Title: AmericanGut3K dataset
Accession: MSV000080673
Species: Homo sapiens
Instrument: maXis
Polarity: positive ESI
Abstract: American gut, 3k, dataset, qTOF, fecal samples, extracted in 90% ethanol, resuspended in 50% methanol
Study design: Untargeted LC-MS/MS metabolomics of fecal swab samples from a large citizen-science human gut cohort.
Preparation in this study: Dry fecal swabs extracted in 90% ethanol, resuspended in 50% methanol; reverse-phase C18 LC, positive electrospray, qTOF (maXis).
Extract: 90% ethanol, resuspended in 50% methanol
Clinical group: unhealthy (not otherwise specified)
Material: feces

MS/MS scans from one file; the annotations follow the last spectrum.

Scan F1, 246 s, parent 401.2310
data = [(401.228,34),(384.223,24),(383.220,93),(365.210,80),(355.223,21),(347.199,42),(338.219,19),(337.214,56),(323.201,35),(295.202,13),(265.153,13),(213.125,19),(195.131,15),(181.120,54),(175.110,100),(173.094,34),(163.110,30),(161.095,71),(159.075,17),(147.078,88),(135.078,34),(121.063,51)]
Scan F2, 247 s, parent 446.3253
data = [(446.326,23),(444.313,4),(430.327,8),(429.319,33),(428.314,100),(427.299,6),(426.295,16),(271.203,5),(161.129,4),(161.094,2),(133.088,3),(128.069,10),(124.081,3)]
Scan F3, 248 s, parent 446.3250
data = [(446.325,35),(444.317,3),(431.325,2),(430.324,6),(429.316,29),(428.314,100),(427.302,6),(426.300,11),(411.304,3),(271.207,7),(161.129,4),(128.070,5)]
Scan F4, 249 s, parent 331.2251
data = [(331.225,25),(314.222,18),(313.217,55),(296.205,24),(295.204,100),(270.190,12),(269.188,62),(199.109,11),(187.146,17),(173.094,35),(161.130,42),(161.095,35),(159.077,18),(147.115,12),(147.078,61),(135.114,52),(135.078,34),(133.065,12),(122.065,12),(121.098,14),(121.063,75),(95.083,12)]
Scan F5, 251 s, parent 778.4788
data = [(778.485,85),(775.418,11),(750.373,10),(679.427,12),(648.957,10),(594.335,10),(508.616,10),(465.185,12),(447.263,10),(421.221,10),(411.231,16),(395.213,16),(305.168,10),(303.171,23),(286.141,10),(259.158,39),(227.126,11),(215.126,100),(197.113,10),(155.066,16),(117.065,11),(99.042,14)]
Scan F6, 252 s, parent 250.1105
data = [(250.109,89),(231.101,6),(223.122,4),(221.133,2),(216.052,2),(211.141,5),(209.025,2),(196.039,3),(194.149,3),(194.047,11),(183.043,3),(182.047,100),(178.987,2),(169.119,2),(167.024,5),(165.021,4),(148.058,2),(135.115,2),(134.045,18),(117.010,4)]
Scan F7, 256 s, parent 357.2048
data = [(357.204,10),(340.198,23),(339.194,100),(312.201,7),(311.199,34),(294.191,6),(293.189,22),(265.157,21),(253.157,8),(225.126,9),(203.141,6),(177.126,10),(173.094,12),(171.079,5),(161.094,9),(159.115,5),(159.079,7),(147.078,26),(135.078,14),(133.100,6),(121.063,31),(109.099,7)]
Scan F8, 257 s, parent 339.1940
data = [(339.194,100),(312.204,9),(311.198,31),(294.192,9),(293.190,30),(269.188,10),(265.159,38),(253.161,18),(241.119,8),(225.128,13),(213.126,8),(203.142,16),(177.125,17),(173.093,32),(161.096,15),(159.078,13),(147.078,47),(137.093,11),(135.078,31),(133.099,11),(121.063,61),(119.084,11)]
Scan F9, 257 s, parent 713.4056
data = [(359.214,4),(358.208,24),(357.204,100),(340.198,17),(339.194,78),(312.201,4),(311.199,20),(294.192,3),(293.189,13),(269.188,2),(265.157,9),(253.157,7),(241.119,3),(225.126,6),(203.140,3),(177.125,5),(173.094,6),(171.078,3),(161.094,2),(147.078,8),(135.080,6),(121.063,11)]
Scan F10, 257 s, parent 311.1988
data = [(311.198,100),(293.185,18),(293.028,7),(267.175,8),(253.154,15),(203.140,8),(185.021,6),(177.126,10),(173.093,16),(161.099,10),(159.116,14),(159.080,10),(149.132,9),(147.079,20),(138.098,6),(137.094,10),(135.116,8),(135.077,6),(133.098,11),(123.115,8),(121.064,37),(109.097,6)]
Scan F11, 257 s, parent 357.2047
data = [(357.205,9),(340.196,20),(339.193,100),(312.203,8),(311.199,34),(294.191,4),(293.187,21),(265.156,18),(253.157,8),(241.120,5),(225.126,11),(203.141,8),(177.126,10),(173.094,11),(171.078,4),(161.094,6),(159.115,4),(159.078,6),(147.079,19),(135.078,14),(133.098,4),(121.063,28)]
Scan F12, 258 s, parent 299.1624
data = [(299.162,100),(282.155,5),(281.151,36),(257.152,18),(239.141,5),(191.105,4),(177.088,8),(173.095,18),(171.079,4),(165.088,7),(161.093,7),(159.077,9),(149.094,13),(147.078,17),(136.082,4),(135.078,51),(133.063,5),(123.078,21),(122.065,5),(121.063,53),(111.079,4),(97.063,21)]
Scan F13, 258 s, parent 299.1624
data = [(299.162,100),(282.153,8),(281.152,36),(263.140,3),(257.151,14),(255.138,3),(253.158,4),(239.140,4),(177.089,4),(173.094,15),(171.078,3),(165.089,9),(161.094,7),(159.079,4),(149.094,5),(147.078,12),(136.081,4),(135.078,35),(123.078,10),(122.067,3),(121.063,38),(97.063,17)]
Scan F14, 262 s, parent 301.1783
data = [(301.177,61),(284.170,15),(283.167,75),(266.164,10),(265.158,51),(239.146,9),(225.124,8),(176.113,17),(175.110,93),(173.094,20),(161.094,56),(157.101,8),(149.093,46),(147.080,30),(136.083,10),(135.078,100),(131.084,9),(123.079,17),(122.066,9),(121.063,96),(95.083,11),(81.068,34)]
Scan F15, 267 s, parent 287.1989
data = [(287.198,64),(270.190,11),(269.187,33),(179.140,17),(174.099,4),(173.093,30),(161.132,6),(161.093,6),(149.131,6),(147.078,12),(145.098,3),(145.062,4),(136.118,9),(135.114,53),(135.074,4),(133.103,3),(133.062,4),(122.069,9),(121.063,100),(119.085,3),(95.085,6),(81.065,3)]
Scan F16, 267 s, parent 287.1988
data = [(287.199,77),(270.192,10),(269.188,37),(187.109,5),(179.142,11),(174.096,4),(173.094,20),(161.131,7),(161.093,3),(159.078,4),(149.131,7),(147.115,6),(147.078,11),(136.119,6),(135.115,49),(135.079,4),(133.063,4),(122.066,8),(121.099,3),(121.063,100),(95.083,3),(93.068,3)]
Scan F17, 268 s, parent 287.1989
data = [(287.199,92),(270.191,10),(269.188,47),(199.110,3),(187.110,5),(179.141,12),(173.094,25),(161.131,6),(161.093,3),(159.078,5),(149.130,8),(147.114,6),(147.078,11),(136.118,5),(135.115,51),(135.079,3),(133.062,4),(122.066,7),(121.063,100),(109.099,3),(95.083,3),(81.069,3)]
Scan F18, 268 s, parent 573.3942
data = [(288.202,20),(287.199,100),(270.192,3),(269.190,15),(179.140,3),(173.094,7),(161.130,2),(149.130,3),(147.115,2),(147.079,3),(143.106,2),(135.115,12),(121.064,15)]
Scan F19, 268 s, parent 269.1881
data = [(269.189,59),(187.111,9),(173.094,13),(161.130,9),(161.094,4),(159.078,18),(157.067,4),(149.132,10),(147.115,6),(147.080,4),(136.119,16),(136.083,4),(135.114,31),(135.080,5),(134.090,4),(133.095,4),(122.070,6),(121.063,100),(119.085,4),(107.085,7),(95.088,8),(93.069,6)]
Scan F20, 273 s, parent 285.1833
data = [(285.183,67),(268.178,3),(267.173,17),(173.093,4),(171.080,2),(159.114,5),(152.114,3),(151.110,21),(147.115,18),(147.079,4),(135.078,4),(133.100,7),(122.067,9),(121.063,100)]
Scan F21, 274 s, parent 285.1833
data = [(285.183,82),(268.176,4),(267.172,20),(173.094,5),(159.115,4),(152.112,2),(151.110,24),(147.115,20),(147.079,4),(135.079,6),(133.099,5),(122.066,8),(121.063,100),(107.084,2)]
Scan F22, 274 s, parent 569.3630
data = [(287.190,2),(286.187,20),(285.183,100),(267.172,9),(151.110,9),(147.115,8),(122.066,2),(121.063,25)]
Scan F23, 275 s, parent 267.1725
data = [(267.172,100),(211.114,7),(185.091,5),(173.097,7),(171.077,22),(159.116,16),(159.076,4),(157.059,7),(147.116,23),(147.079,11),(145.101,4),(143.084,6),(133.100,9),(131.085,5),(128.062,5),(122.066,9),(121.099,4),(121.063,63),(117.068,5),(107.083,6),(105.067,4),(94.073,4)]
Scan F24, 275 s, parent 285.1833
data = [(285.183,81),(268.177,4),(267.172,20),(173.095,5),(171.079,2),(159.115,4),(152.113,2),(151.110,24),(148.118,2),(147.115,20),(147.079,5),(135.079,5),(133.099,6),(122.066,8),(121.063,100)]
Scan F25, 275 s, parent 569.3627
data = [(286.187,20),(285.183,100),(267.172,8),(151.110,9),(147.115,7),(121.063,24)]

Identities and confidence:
F1 (401.2310): C24H33O5+; most likely C24H32O5 as [M+H]+. No structure assigned. Estimated probability 0.91.
Peak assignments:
m/z 401.228 C24H33O5+ precursor
m/z 383.220 C24H31O4+ (H2O lost)
m/z 355.223 C23H31O3+ (CH2O2 lost)
m/z 347.199 C24H27O2+ (3 H2O lost)
m/z 337.214 C23H29O2+ (CH2O2 + H2O lost)
m/z 295.202 C21H27O+
m/z 213.125 C15H17O+
m/z 181.120 C11H17O2+
m/z 175.110 C12H15O+
m/z 173.094 C12H13O+
m/z 163.110 C11H15O+
m/z 161.095 C11H13O+
m/z 147.078 C10H11O+
m/z 135.078 C9H11O+
m/z 121.063 C8H9O+
F2 (446.3253): Ion formula C27H44NO4+; adduct and structure open. Estimated probability 1.00.
Peak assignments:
m/z 446.326 C27H44NO4+ precursor
m/z 428.314 C27H42NO3+ (H2O lost)
m/z 271.203 C19H27O+
m/z 128.069 C6H10NO2+
F3 (446.3250): Ion formula C27H44NO4+; adduct and structure open.
Peak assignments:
m/z 446.325 C27H44NO4+ precursor
m/z 428.314 C27H42NO3+ (H2O lost)
m/z 128.070 C6H10NO2+
F4 (331.2251): Ion formula C21H31O3+; adduct and structure open.
Peak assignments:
m/z 331.225 C21H31O3+ precursor
m/z 295.204 C21H27O+ (2 H2O lost)
m/z 269.188 C19H25O+ (C2H6O2 lost)
m/z 199.109 C14H15O+
m/z 187.146 C14H19+
m/z 173.094 C12H13O+
m/z 161.130 C12H17+
m/z 161.095 C11H13O+
m/z 147.115 C11H15+
m/z 147.078 C10H11O+
m/z 135.114 C10H15+
m/z 135.078 C9H11O+
m/z 121.063 C8H9O+
m/z 95.083 C7H11+
F5 (778.4788): Unknown.
F6 (250.1105): C11H16N5S+; most likely C11H15N5S as [M+H]+. No structure assigned. Estimated probability 0.94.
Peak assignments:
m/z 250.109 C11H16N5S+ precursor
m/z 194.047 C7H8N5S+ (C4H8 lost)
m/z 182.047 C6H8N5S+ (C5H8 lost)
m/z 134.045 C5H4N5+
Possible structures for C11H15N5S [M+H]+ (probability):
N-(3-methylbut-2-enyl)-2-methylsulfanyl-7H-purin-6-amine, CSc1nc(NCC=C(C)C)c2[nH]cnc2n1 0.34
other 0.66
F7 (357.2048): Ion formula C22H29O4+; adduct and structure open. Estimated probability 1.00.
Peak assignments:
m/z 357.204 C22H29O4+ precursor
m/z 339.194 C22H27O3+ (H2O lost)
m/z 311.199 C21H27O2+ (CH2O2 lost)
m/z 293.189 C21H25O+ (CH2O2 + H2O lost)
m/z 265.157 C19H21O+ (C3H8O3 lost)
m/z 253.157 C18H21O+
m/z 225.126 C16H17O+
m/z 203.141 C14H19O+
m/z 177.126 C12H17O+
m/z 173.094 C12H13O+
m/z 171.079 C12H11O+
m/z 161.094 C11H13O+
m/z 159.115 C12H15+
m/z 159.079 C11H11O+
m/z 147.078 C10H11O+
m/z 135.078 C9H11O+
m/z 133.100 C10H13+
m/z 121.063 C8H9O+
m/z 109.099 C8H13+
F8 (339.1940): Ion formula C22H27O3+; adduct and structure open.
Peak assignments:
m/z 339.194 C22H27O3+ precursor
m/z 311.198 C21H27O2+ (CO lost)
m/z 269.188 C19H25O+ (C3H2O2 lost)
m/z 241.119 C16H17O2+ (C6H10O lost)
m/z 213.126 C15H17O+
m/z 177.125 C12H17O+
m/z 173.093 C12H13O+
m/z 159.078 C11H11O+
m/z 147.078 C10H11O+
m/z 135.078 C9H11O+
m/z 133.099 C10H13+
m/z 121.063 C8H9O+
m/z 119.084 C9H11+
F9 (713.4056): Ion formula C44H57O8+; adduct and structure open.
Peak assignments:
m/z 357.204 C22H29O4+
m/z 311.199 C21H27O2+
m/z 293.189 C21H25O+
m/z 265.157 C19H21O+
m/z 253.157 C18H21O+
m/z 225.126 C16H17O+
m/z 177.125 C12H17O+
m/z 173.094 C12H13O+
m/z 147.078 C10H11O+
m/z 135.080 C9H11O+
m/z 121.063 C8H9O+
F10 (311.1988): Ion formula C21H27O2+; adduct and structure open. May be an in-source fragment. Estimated probability 0.99.
Peak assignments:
m/z 293.185 C21H25O+ (H2O lost)
m/z 253.154 C18H21O+ (C3H6O lost)
m/z 203.140 C14H19O+
m/z 177.126 C12H17O+
m/z 173.093 C12H13O+
m/z 147.079 C10H11O+
m/z 137.094 C9H13O+
m/z 135.116 C10H15+
m/z 133.098 C10H13+
m/z 123.115 C9H15+
m/z 121.064 C8H9O+
F11 (357.2047): Ion formula C22H29O4+; adduct and structure open. Class: Steroids and steroid derivatives. Estimated probability 1.00.
Peak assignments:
m/z 357.205 C22H29O4+ precursor
m/z 339.193 C22H27O3+ (H2O lost)
m/z 311.199 C21H27O2+ (CH2O2 lost)
m/z 293.187 C21H25O+ (CH2O2 + H2O lost)
m/z 265.156 C19H21O+ (C3H8O3 lost)
m/z 253.157 C18H21O+
m/z 241.120 C16H17O2+
m/z 225.126 C16H17O+
m/z 203.141 C14H19O+
m/z 177.126 C12H17O+
m/z 173.094 C12H13O+
m/z 171.078 C12H11O+
m/z 161.094 C11H13O+
m/z 159.115 C12H15+
m/z 159.078 C11H11O+
m/z 147.079 C10H11O+
m/z 135.078 C9H11O+
m/z 133.098 C10H13+
m/z 121.063 C8H9O+
F12 (299.1624): Ion formula C19H23O3+; adduct and structure open.
Peak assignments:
m/z 299.162 C19H23O3+ precursor
m/z 281.151 C19H21O2+ (H2O lost)
m/z 257.152 C17H21O2+ (C2H2O lost)
m/z 239.141 C17H19O+ (C2H4O2 lost)
m/z 191.105 C12H15O2+
m/z 177.088 C11H13O2+
m/z 173.095 C12H13O+
m/z 171.079 C12H11O+
m/z 165.088 C10H13O2+
m/z 159.077 C11H11O+
m/z 149.094 C10H13O+
m/z 147.078 C10H11O+
m/z 135.078 C9H11O+
m/z 133.063 C9H9O+
m/z 123.078 C8H11O+
m/z 121.063 C8H9O+
m/z 111.079 C7H11O+
m/z 97.063 C6H9O+
F13 (299.1624): Ion formula C19H23O3+; adduct and structure open.
Peak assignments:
m/z 299.162 C19H23O3+ precursor
m/z 281.152 C19H21O2+ (H2O lost)
m/z 263.140 C19H19O+ (2 H2O lost)
m/z 257.151 C17H21O2+ (C2H2O lost)
m/z 253.158 C18H21O+ (CH2O2 lost)
m/z 239.140 C17H19O+ (C2H4O2 lost)
m/z 177.089 C11H13O2+
m/z 173.094 C12H13O+
m/z 171.078 C12H11O+
m/z 165.089 C10H13O2+
m/z 161.094 C11H13O+
m/z 159.079 C11H11O+
m/z 149.094 C10H13O+
m/z 147.078 C10H11O+
m/z 135.078 C9H11O+
m/z 123.078 C8H11O+
m/z 121.063 C8H9O+
m/z 97.063 C6H9O+
F14 (301.1783): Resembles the [M+H-H2O]+ spectrum of a known compound (CC1CCC(C(C)CCC=C(CO)CO)c2cc(CO)cc(O)c21, m/z 317.2111); the precursor differs by -CH4. Ion formula C19H25O3+. The link is tentative.
Peak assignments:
m/z 301.177 C19H25O3+ precursor
m/z 283.167 C19H23O2+ (H2O lost)
m/z 225.124 C16H17O+ (C3H8O2 lost)
m/z 175.110 C12H15O+
m/z 173.094 C12H13O+
m/z 161.094 C11H13O+
m/z 147.080 C10H11O+
m/z 135.078 C9H11O+
m/z 123.079 C8H11O+
m/z 121.063 C8H9O+
m/z 81.068 C6H9+
F15 (287.1989): C19H27O2+; most likely C19H26O2 as [M+H]+. No structure assigned. Estimated probability 0.98.
Peak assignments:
m/z 287.198 C19H27O2+ precursor
m/z 269.187 C19H25O+ (H2O lost)
m/z 179.140 C12H19O+
m/z 173.093 C12H13O+
m/z 149.131 C11H17+
m/z 147.078 C10H11O+
m/z 135.114 C10H15+
m/z 121.063 C8H9O+
m/z 95.085 C7H11+
Possible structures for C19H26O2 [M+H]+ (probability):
Boldenone, CC12C=CC(=O)C=C1CCC1C2CCC2(C)C(O)CCC12 0.12
CC12CCCC1C1CCC3=CC(=O)C=CC3(CO)C1CC2 0.06
CC12CCC3C(CCC4=CC(=O)C=CC43C)C1CC(O)C2 0.04
CC12C=CC(=O)C=C1CCC1C3CCCC3(CO)CCC12 0.04
other 0.74
F16 (287.1988): Ion formula C19H27O2+; adduct and structure open.
Peak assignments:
m/z 287.199 C19H27O2+ precursor
m/z 269.188 C19H25O+ (H2O lost)
m/z 187.109 C13H15O+
m/z 179.142 C12H19O+
m/z 173.094 C12H13O+
m/z 161.131 C12H17+
m/z 159.078 C11H11O+
m/z 149.131 C11H17+
m/z 147.115 C11H15+
m/z 147.078 C10H11O+
m/z 135.115 C10H15+
m/z 135.079 C9H11O+
m/z 121.063 C8H9O+
F17 (287.1989): Ion formula C19H27O2+; adduct and structure open.
Peak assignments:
m/z 287.199 C19H27O2+ precursor
m/z 269.188 C19H25O+ (H2O lost)
m/z 187.110 C13H15O+
m/z 179.141 C12H19O+
m/z 173.094 C12H13O+
m/z 161.131 C12H17+
m/z 159.078 C11H11O+
m/z 149.130 C11H17+
m/z 147.114 C11H15+
m/z 147.078 C10H11O+
m/z 135.115 C10H15+
m/z 133.062 C9H9O+
m/z 121.063 C8H9O+
F18 (573.3942): [2M+H]+ of C19H26O2. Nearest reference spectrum Boldenone, CC12C=CC(=O)C=C1CCC1C2CCC2(C)C(O)CCC12; the fit is partial, so an isomer is as likely.
Peak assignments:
m/z 287.199 C19H27O2+
m/z 173.094 C12H13O+
m/z 161.130 C12H17+
m/z 149.130 C11H17+
m/z 147.115 C11H15+
m/z 147.079 C10H11O+
m/z 135.115 C10H15+
m/z 121.064 C8H9O+
F19 (269.1881): Ion formula C19H25O+; adduct and structure open.
Peak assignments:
m/z 269.189 C19H25O+ precursor
m/z 187.111 C13H15O+ (C6H10 lost)
m/z 173.094 C12H13O+ (C7H12 lost)
m/z 161.130 C12H17+
m/z 159.078 C11H11O+
m/z 149.132 C11H17+
m/z 147.115 C11H15+
m/z 147.080 C10H11O+
m/z 135.080 C9H11O+
m/z 121.063 C8H9O+
m/z 119.085 C9H11+
m/z 107.085 C8H11+
m/z 93.069 C7H9+
Possible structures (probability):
CC12CCC=C1C1CCC3=CC(=O)C=CC3(C)C1CC2 as [M+H]+ (in silico) 0.09
Boldenone, CC12C=CC(=O)C=C1CCC1C2CCC2(C)C(O)CCC12 as [M+H-H2O]+ 0.09
CC12C=CC(=O)C=C1CCC1C2CCC23CC2CCC13 as [M+H]+ (in silico) 0.03
other 0.79
F20 (285.1833): Androsta-1,4-Dien-3,17-Dione, C19H24O2, [M+H]+, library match (level 2). SMILES CC12C=CC(=O)C=C1CCC1C2CCC2(C)C(=O)CCC12.
Peak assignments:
m/z 285.183 C19H25O2+ precursor
m/z 267.173 C19H23O+ (H2O lost)
m/z 173.093 C12H13O+
m/z 159.114 C12H15+
m/z 151.110 C10H15O+
m/z 147.115 C11H15+
m/z 147.079 C10H11O+
m/z 135.078 C9H11O+
m/z 133.100 C10H13+
m/z 121.063 C8H9O+
F21 (285.1833): Level 2: Androsta-1,4-Dien-3,17-Dione | C19H24O2 | [M+H]+ | CC12C=CC(=O)C=C1CCC1C2CCC2(C)C(=O)CCC12.
Peak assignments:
m/z 285.183 C19H25O2+ precursor
m/z 267.172 C19H23O+ (H2O lost)
m/z 173.094 C12H13O+
m/z 159.115 C12H15+
m/z 151.110 C10H15O+
m/z 147.115 C11H15+
m/z 147.079 C10H11O+
m/z 135.079 C9H11O+
m/z 133.099 C10H13+
m/z 121.063 C8H9O+
m/z 107.084 C8H11+
F22 (569.3630): Ion formula C38H49O4+; adduct and structure open. Estimated probability 0.97.
Peak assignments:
m/z 285.183 C19H25O2+
m/z 267.172 C19H23O+
m/z 151.110 C10H15O+
m/z 147.115 C11H15+
m/z 121.063 C8H9O+
F23 (267.1725): Ion formula C19H23O+; adduct and structure open.
Peak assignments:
m/z 267.172 C19H23O+ precursor
m/z 171.077 C12H11O+ (C7H12 lost)
m/z 159.116 C12H15+
m/z 147.116 C11H15+
m/z 147.079 C10H11O+
m/z 143.084 C11H11+
m/z 133.100 C10H13+
m/z 121.099 C9H13+
m/z 121.063 C8H9O+
m/z 117.068 C9H9+
m/z 107.083 C8H11+
m/z 105.067 C8H9+
F24 (285.1833): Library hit: Androsta-1,4-Dien-3,17-Dione; C19H24O2; [M+H]+; CC12C=CC(=O)C=C1CCC1C2CCC2(C)C(=O)CCC12.
Peak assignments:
m/z 285.183 C19H25O2+ precursor
m/z 267.172 C19H23O+ (H2O lost)
m/z 173.095 C12H13O+
m/z 171.079 C12H11O+
m/z 159.115 C12H15+
m/z 151.110 C10H15O+
m/z 147.115 C11H15+
m/z 147.079 C10H11O+
m/z 135.079 C9H11O+
m/z 133.099 C10H13+
m/z 121.063 C8H9O+
F25 (569.3627): Ion formula C38H49O4+; adduct and structure open. Class: Steroids and steroid derivatives.
Peak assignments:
m/z 285.183 C19H25O2+
m/z 267.172 C19H23O+
m/z 151.110 C10H15O+
m/z 147.115 C11H15+
m/z 121.063 C8H9O+
